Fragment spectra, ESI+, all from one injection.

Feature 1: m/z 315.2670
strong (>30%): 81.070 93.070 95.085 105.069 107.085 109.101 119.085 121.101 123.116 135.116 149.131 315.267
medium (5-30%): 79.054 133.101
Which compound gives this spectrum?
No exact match. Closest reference: FA 20:3 ([M+H-H2O]+ 289.2526), shifted by +26.0157 (+C2H2). That gives C22H35O+. Suggests C2H2 more (two carbons and a double bond). The scaffold is a hypothesis. It comes off at 911 s.
Fragment ions: m/z 79.054 C6H7+ | m/z 81.070 C6H9+ | m/z 93.070 C7H9+ | m/z 95.085 C7H11+ | m/z 105.069 C8H9+ | m/z 107.085 C8H11+ | m/z 109.101 C8H13+ | m/z 119.085 C9H11+ | m/z 121.101 C9H13+ | m/z 123.116 C9H15+ | m/z 133.101 C10H13+ | m/z 135.116 C10H15+ | m/z 149.131 C11H17+ | m/z 315.267 precursor

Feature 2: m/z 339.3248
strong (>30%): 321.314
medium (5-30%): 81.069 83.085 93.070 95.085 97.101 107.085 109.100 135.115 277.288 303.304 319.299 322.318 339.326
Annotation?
Ion C22H43O2+, likely [M+H]+ of C22H42O2; structure open. It comes off at 912 s.
Fragment ions: m/z 81.069 C6H9+ | m/z 83.085 C6H11+ | m/z 93.070 C7H9+ | m/z 95.085 C7H11+ | m/z 97.101 C7H13+ | m/z 107.085 C8H11+ | m/z 109.100 C8H13+ | m/z 135.115 C10H15+ | m/z 277.288 C20H37+ | m/z 303.304 C22H39+ | m/z 321.314 C22H41O+ | m/z 339.326 precursor

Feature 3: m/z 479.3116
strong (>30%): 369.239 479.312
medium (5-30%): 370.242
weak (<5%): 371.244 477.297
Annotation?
Composition C29H44NaO4+; not identified further. This ion alone may not settle the call. It comes off at 913 s.

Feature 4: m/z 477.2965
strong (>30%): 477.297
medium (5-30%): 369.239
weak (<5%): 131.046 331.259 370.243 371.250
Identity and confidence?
Ion C29H42NaO4+, likely [M+Na]+ of C29H42O4; structure open. It comes off at 923 s.
Fragment ions: m/z 131.046 C7H8NaO+ | m/z 477.297 precursor

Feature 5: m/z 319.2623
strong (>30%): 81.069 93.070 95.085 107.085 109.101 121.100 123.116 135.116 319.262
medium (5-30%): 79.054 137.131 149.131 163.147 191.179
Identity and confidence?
Composition C21H35O2+; not identified further. It comes off at 923 s.
Fragment ions: m/z 79.054 C6H7+ | m/z 81.069 C6H9+ | m/z 93.070 C7H9+ | m/z 95.085 C7H11+ | m/z 107.085 C8H11+ | m/z 109.101 C8H13+ | m/z 121.100 C9H13+ | m/z 123.116 C9H15+ | m/z 135.116 C10H15+ | m/z 137.131 C10H17+ | m/z 149.131 C11H17+ | m/z 163.147 C12H19+ | m/z 191.179 C14H23+ | m/z 319.262 precursor

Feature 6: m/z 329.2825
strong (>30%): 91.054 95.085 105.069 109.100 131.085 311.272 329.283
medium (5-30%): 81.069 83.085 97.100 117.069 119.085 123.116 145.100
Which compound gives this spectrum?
Composition C23H37O+; not identified further. It comes off at 923 s.
Fragment ions: m/z 81.069 C6H9+ | m/z 83.085 C6H11+ | m/z 91.054 C7H7+ | m/z 95.085 C7H11+ | m/z 97.100 C7H13+ | m/z 105.069 C8H9+ | m/z 109.100 C8H13+ | m/z 117.069 C9H9+ | m/z 119.085 C9H11+ | m/z 123.116 C9H15+ | m/z 131.085 C10H11+ | m/z 145.100 C11H13+ | m/z 311.272 C23H35+ | m/z 329.283 precursor

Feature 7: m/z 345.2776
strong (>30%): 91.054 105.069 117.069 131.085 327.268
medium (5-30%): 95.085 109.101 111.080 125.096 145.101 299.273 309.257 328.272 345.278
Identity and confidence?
Composition C23H37O2+; not identified further. It comes off at 933 s.
Fragment ions: m/z 91.054 C7H7+ | m/z 95.085 C7H11+ | m/z 105.069 C8H9+ | m/z 109.101 C8H13+ | m/z 111.080 C7H11O+ | m/z 117.069 C9H9+ | m/z 125.096 C8H13O+ | m/z 131.085 C10H11+ | m/z 145.101 C11H13+ | m/z 299.273 C22H35+ | m/z 309.257 C23H33+ | m/z 327.268 C23H35O+ | m/z 345.278 precursor

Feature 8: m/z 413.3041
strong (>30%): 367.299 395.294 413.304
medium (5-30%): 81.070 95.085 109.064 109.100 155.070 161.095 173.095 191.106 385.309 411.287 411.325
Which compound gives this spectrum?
Composition C27H41O3+; not identified further. It comes off at 938 s.
Fragment ions: m/z 81.070 C6H9+ | m/z 95.085 C7H11+ | m/z 109.064 C7H9O+ | m/z 109.100 C8H13+ | m/z 155.070 C8H11O3+ | m/z 161.095 C11H13O+ | m/z 173.095 C12H13O+ | m/z 191.106 C12H15O2+ | m/z 367.299 C26H39O+ | m/z 385.309 C26H41O2+ | m/z 395.294 C27H39O2+ | m/z 413.304 precursor

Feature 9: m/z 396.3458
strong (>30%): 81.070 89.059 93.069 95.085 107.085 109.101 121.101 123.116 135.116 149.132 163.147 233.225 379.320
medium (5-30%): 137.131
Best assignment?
Composition C24H46NO3+; not identified further. It comes off at 956 s.
Fragment ions: m/z 81.070 C6H9+ | m/z 93.069 C7H9+ | m/z 95.085 C7H11+ | m/z 107.085 C8H11+ | m/z 109.101 C8H13+ | m/z 121.101 C9H13+ | m/z 123.116 C9H15+ | m/z 135.116 C10H15+ | m/z 137.131 C10H17+ | m/z 149.132 C11H17+ | m/z 163.147 C12H19+ | m/z 233.225 C17H29+ | m/z 379.320 C24H43O3+

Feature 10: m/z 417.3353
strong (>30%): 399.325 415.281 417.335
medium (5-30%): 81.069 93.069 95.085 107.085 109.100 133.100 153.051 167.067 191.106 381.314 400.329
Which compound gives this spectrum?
Composition C27H45O3+; not identified further. It comes off at 964 s.
Structure candidates for C27H44O3 [M+H]+, most likely first: CC(C)CCCC(C)C1CCC2C3=CC(=O)C4CC(O)C(O)CC4(C)C3CCC21C: 16% | CCCCCCCCC1CCC2C1(C)CCC1C23C=CC2(CC(O)CCC12C)OO3: 5% | 5alpha,8alpha-epidioxycholest-6-en-3beta-ol, CC(C)CCCC(C)C1CCC2C1(C)CCC1C23C=CC2(CC(O)CCC12C)OO3: 4% | not listed: 75%
Fragment ions: m/z 81.069 C6H9+ | m/z 93.069 C7H9+ | m/z 95.085 C7H11+ | m/z 107.085 C8H11+ | m/z 109.100 C8H13+ | m/z 133.100 C10H13+ | m/z 191.106 C12H15O2+ | m/z 381.314 C27H41O+ | m/z 399.325 C27H43O2+ | m/z 417.335 precursor

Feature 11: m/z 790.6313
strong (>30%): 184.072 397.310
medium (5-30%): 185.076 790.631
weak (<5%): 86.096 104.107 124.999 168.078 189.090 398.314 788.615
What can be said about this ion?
Fragments are those of a phosphatidylcholine. Mass fits PC 36:0, C44H88NO8P, as [M+H]+. It comes off at 988 s.
Fragment ions: m/z 184.072 C5H15NO4P+ | m/z 189.090 C12H13O2+ | m/z 397.310 C27H41O2+ | m/z 790.631 precursor

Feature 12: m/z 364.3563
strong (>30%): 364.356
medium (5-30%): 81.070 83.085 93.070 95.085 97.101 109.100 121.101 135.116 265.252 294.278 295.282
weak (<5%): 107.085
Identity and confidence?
Ion formula probably C24H46NO+. It comes off at 1002 s.
Fragment ions: m/z 81.070 C6H9+ | m/z 83.085 C6H11+ | m/z 93.070 C7H9+ | m/z 95.085 C7H11+ | m/z 97.101 C7H13+ | m/z 107.085 C8H11+ | m/z 109.100 C8H13+ | m/z 121.101 C9H13+ | m/z 135.116 C10H15+ | m/z 265.252 C18H33O+ | m/z 294.278 C19H36NO+ | m/z 364.356 precursor

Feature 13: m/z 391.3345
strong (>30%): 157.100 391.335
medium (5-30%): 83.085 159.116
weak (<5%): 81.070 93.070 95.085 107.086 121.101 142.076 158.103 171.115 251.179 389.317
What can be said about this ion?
Composition C29H43+; not identified further. This ion alone may not settle the call. It comes off at 1009 s.
Fragment ions: m/z 81.070 C6H9+ | m/z 83.085 C6H11+ | m/z 93.070 C7H9+ | m/z 95.085 C7H11+ | m/z 107.086 C8H11+ | m/z 121.101 C9H13+ | m/z 157.100 C12H13+ | m/z 159.116 C12H15+ | m/z 171.115 C13H15+ | m/z 251.179 C19H23+ | m/z 391.335 precursor

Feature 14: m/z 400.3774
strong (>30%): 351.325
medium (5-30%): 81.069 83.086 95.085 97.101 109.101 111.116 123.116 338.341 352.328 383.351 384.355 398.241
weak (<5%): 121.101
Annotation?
Composition C24H50NO3+; not identified further. It comes off at 1032 s.
Fragment ions: m/z 81.069 C6H9+ | m/z 83.086 C6H11+ | m/z 95.085 C7H11+ | m/z 97.101 C7H13+ | m/z 109.101 C8H13+ | m/z 111.116 C8H15+ | m/z 121.101 C9H13+ | m/z 123.116 C9H15+ | m/z 338.341 C22H44NO+ | m/z 351.325 C23H43O2+ | m/z 383.351 C24H47O3+

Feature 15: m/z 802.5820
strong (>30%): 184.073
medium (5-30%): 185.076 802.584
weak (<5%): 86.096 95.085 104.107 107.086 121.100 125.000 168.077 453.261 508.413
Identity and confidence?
No confident match or formula. It comes off at 1038 s.

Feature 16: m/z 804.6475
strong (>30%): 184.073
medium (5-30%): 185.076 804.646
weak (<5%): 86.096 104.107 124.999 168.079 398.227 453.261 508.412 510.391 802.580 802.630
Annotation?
Lipid: PC 37:0 (C45H90NO8P, [M+H]+). It comes off at 1042 s.
Fragment ions: m/z 104.107 C5H14NO+ | m/z 184.073 C5H15NO4P+ | m/z 804.646 precursor

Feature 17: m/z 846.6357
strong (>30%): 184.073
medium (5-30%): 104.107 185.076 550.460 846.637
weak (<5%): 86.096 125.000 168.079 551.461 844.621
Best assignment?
Lipid: PC O-42:7 (C50H88NO7P, [M+H]+). It comes off at 1047 s.
Fragment ions: m/z 104.107 C5H14NO+ | m/z 184.073 C5H15NO4P+ | m/z 846.637 precursor

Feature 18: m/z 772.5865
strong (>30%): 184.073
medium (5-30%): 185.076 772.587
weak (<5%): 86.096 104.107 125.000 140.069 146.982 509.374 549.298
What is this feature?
Ion C43H83NO8P+, likely [M+H]+ of C43H82NO8P; structure open. It comes off at 1055 s.
Fragment ions: m/z 184.073 C5H15NO4P+ | m/z 772.587 precursor

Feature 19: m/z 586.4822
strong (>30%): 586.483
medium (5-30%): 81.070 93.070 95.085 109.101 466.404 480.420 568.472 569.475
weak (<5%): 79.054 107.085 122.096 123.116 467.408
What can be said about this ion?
C37H64NO4+ fits the precursor and fragments; [M+H]+ of C37H63NO4. Structure not assigned. It comes off at 1075 s.
Fragment ions: m/z 79.054 C6H7+ | m/z 81.070 C6H9+ | m/z 93.070 C7H9+ | m/z 95.085 C7H11+ | m/z 107.085 C8H11+ | m/z 109.101 C8H13+ | m/z 122.096 C8H12N+ | m/z 123.116 C9H15+ | m/z 466.404 C32H52NO+ | m/z 480.420 C33H54NO+ | m/z 568.472 C37H62NO3+ | m/z 586.483 precursor

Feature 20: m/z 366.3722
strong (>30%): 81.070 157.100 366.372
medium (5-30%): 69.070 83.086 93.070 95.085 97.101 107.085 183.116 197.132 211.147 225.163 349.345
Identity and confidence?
Composition C24H48NO+; not identified further. It comes off at 1080 s.
Fragment ions: m/z 69.070 C5H9+ | m/z 81.070 C6H9+ | m/z 83.086 C6H11+ | m/z 93.070 C7H9+ | m/z 95.085 C7H11+ | m/z 97.101 C7H13+ | m/z 107.085 C8H11+ | m/z 349.345 C24H45O+ | m/z 366.372 precursor

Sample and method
Species: Discodermia (sponge)
Study design: Marine sponges of many genera from several tropical locations were profiled by LC-MS/MS to study bromotyrosine alkaloids and their link to the microbiome. The design is observational, comparing sponge genera, with technical replicate injections per specimen.
Setting: Solomon Islands
Extract: dichloromethane-methanol (1:1)
Method: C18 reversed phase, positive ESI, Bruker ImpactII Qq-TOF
Material: frozen sponge tissue
Dataset: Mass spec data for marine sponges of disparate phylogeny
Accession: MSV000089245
